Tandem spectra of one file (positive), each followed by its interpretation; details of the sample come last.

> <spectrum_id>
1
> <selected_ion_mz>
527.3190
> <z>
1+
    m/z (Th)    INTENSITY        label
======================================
     527.322         0.70 C26H48NaO9+ precursor
     469.314         0.03
     451.304         0.06
     421.257         0.11 C22H38NaO6+ (C4H10O3 lost)
     407.277         1.00 C22H40NaO5+ (C4H8O4 lost)
     377.230         0.31 C20H34NaO5+ (C6H14O4 lost)
     365.267         0.03
     363.251         0.61 C20H36NaO4+ (C6H12O5 lost)
     275.110         0.09 C10H20NaO7+
     261.132         0.03
     231.084         0.46 C8H16NaO6+
     229.068         0.13 C8H14NaO6+
     217.105         0.68 C8H18NaO5+
     215.089         0.37 C8H16NaO5+
     187.058         0.34 C6H12NaO5+
     185.042         0.09 C6H10NaO5+
     173.079         0.31 C6H14NaO4+
     171.063         0.20 C6H12NaO4+
     143.032         0.04
$$$$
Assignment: Likely formula C26H48O9 ([M+Na]+, ion C26H48NaO9+). This ion alone may not settle the call. (p = 0.91). Retention 19.0 min.

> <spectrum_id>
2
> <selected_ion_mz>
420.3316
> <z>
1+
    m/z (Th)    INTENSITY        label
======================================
     250.158         0.02
     239.025         0.03
     209.190         0.06   C14H25O+
     209.028         0.07
     208.028         0.03
     195.123         1.00   C8H19O5+
     191.180         0.13    C14H23+
     183.809         0.03
     177.113         0.12
     170.037         0.02
     162.196         0.02
     153.128         0.30   C10H17O+
     151.097         0.09   C6H15O4+
     149.133         0.09    C11H17+
     141.941         0.02
     135.117         0.91    C10H15+
     133.086         0.45
     125.096         0.10    C8H13O+
     123.117         0.03
     121.101         0.21     C9H13+
     111.081         0.04
     109.101         0.26     C8H13+
     107.086         0.25     C8H11+
     107.070         0.10   C4H11O3+
      99.002         0.03
      97.102         0.02
      97.065         0.10     C6H9O+
      95.086         0.44     C7H11+
      93.070         0.10      C7H9+
      89.060         0.73
      83.086         0.18     C6H11+
      81.070         0.05      C6H9+
      71.086         0.03
      69.070         0.08      C5H9+
      59.049         0.08     C3H7O+
      57.070         0.10      C4H9+
$$$$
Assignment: Likely formula C22H42O6 ([M+NH4]+, ion C22H46NO6+). (p = 0.91). Retention 18.8 min.

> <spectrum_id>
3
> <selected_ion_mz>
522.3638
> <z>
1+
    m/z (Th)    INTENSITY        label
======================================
     209.190         0.04
     195.123         0.16   C8H19O5+
     191.180         0.19    C14H23+
     165.076         0.04
     163.097         0.03
     151.097         0.09   C6H15O4+
     149.133         0.12    C11H17+
     147.065         0.03
     135.117         1.00    C10H15+
     133.086         0.11   C6H13O3+
     123.117         0.02
     121.101         0.21     C9H13+
     119.086         0.02
     119.071         0.04   C5H11O3+
     109.101         0.05     C8H13+
     107.086         0.20     C8H11+
     107.071         0.03
     103.039         0.13    C4H7O3+
      97.101         0.03
      95.086         0.05     C7H11+
      93.070         0.09      C7H9+
      89.060         0.21    C4H9O2+
      87.044         0.02
      83.086         0.15     C6H11+
      69.070         0.04      C5H9+
      57.070         0.04
      55.054         0.02
$$$$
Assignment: Likely formula C26H48O9 ([M+NH4]+, ion C26H52NO9+). (p = 0.98). Retention 19.0 min.

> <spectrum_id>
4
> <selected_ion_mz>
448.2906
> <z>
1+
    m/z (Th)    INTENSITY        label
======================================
     209.190         0.09   C14H25O+
     191.180         0.21    C14H23+
     153.128         0.07   C10H17O+
     149.133         0.12    C11H17+
     135.117         1.00    C10H15+
     125.096         0.05    C8H13O+
     123.117         0.03
     121.101         0.23     C9H13+
     121.050         0.04    C4H9O4+
     109.101         0.08     C8H13+
     107.086         0.18     C8H11+
     103.039         0.09    C4H7O3+
     101.096         0.04
      97.101         0.03
      95.086         0.10     C7H11+
      93.070         0.07      C7H9+
      83.086         0.19     C6H11+
      69.070         0.05      C5H9+
      57.070         0.05      C4H9+
$$$$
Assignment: Likely formula C22H38O8 ([M+NH4]+, ion C22H42NO8+). (p = 0.94). Retention 18.9 min.

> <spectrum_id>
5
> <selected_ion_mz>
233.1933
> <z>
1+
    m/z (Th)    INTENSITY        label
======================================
     233.194         0.58 C13H29OS+ precursor
      85.101         0.36 C6H13+ (C7H16OS lost)
      71.086         0.72 C5H11+ (C8H18OS lost)
      65.006         0.39 CH5OS+ (C12H24 lost)
      57.070         1.00 C4H9+ (C9H20OS lost)
$$$$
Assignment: Likely formula C13H28OS ([M+H]+, ion C13H29OS+). (p = 0.98). Retention 20.0 min.
Possible structures for C13H28OS [M+H]+ (probability): 47% 1-methylsulfinyldodecane, CCCCCCCCCCCCS(C)=O; 53% not listed

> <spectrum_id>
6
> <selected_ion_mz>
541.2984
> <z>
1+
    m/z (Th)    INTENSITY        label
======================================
     541.300         0.17 C26H46NaO10+ precursor
     421.256         0.30 C22H38NaO6+ (C4H8O4 lost)
     377.230         0.46 C20H34NaO5+ (C6H12O5 lost)
     275.110         0.08 C10H20NaO7+
     231.084         1.00 C8H16NaO6+
     229.068         0.12 C8H14NaO6+
     187.058         0.56 C6H12NaO5+
     185.042         0.12 C6H10NaO5+
     143.032         0.03
$$$$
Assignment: Likely formula C26H46O10 ([M+Na]+, ion C26H46NaO10+). This ion alone may not settle the call. (p = 0.91). Retention 18.9 min.

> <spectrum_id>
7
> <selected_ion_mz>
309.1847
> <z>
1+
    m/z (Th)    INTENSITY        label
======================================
     309.185         0.05 C21H25O2+ precursor
     277.159         0.18 C20H21O+ (CH4O lost)
     263.144         0.08 C19H19O+ (C2H6O lost)
     259.148         0.03
     249.164         0.07 C19H21+ (C2H4O2 lost)
     245.133         0.03
     209.111         0.03
     193.101         0.02
     185.096         0.02
     173.097         0.05 C12H13O+ (C9H12O lost)
     171.117         0.15 C13H15+ (C8H10O2 lost)
     167.086         0.03
     159.081         0.02
     157.102         0.21 C12H13+ (C9H12O2 lost)
     145.101         0.82 C11H13+ (C10H12O2 lost)
     143.086         0.10 C11H11+ (C10H14O2 lost)
     133.101         0.02
     131.086         0.97 C10H11+ (C11H14O2 lost)
     129.070         0.04
     121.065         0.04
     119.086         0.07 C9H11+ (C12H14O2 lost)
     117.070         0.10 C9H9+ (C12H16O2 lost)
     105.070         1.00      C8H9+
      91.054         0.75      C7H7+
      90.977         0.07
$$$$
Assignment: Composition C21H25O2+; not identified further. (p = 1.00). Retention 20.2 min.

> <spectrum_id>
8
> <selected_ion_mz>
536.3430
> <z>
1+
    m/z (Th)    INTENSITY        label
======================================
     209.190         0.02
     209.102         0.06   C8H17O6+
     191.180         0.18    C14H23+
     191.092         0.04
     165.076         0.05   C6H13O5+
     163.097         0.12   C7H15O4+
     149.133         0.13    C11H17+
     147.065         0.05   C6H11O4+
     135.117         1.00    C10H15+
     123.117         0.02
     121.101         0.22     C9H13+
     119.086         0.02
     119.071         0.06   C5H11O3+
     109.101         0.05     C8H13+
     107.086         0.20     C8H11+
     107.070         0.03
     103.039         0.24    C4H7O3+
      97.101         0.02
      95.086         0.06     C7H11+
      93.070         0.09      C7H9+
      89.060         0.02
      87.044         0.05    C4H7O2+
      83.086         0.14     C6H11+
      69.070         0.05      C5H9+
      57.070         0.03
$$$$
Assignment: Likely formula C26H46O10 ([M+NH4]+, ion C26H50NO10+). Class: Carboxylic acids and derivatives. (p = 0.98). Retention 18.9 min.

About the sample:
Instrument: Q Exactive HF
Preparation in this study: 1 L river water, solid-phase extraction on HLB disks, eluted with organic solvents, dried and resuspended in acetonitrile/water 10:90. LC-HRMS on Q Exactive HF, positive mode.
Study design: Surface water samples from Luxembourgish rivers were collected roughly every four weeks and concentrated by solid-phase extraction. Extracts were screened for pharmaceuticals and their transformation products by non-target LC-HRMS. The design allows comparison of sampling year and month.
Setting: river, Luxembourg monitoring
Material: river surface water
Method: LC-HRMS Q Exactive HF, positive mode
Extract: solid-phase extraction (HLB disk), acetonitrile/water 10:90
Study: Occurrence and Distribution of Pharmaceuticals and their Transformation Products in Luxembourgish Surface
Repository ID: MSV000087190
